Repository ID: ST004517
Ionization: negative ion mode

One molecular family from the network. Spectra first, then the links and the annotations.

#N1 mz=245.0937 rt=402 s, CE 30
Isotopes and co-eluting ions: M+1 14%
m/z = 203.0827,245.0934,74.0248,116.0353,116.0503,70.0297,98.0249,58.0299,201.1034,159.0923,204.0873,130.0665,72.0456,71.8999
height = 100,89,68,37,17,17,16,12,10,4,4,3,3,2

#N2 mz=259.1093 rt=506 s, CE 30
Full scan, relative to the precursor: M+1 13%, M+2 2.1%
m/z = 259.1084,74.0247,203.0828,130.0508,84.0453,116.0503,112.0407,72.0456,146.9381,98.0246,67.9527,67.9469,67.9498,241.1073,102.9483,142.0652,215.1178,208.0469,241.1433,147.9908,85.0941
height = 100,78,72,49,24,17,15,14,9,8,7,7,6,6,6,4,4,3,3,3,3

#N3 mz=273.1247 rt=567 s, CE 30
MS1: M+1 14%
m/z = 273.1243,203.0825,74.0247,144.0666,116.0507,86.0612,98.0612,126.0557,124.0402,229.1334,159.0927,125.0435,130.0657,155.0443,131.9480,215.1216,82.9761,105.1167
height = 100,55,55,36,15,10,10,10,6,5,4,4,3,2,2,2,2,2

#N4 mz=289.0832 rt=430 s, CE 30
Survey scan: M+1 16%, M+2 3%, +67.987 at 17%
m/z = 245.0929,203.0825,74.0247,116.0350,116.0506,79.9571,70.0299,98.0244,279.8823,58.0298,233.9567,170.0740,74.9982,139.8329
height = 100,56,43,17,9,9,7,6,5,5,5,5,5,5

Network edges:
N3 - N1: 28.0310 (+C2H4)
N2 - N1: 14.0156 (+CH2)
N4 - N1: 43.9895 (+CO2)

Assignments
N1: N-Acetyltryptophan, C13H14N2O3, [M-H]-, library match (level 2). SMILES CC(=O)NC(Cc1c[nH]c2ccccc12)C(=O)O
N3: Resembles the [M-H]- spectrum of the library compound (O=C(CCc1ccc2c(c1)CCO2)NC(Cc1c[nH]c2ccccc12)C(=O)O, m/z 377.1507); the precursor differs by -C7H4O. (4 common, 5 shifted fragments) That gives C15H18N2O3 ([M-H]-). The scaffold is a hypothesis.
N2: Likely formula C14H16N2O3 ([M-H]-, ion C14H15N2O3-).
N4: Likely formula C14H14N2O5 ([M-H]-, ion C14H13N2O5-).
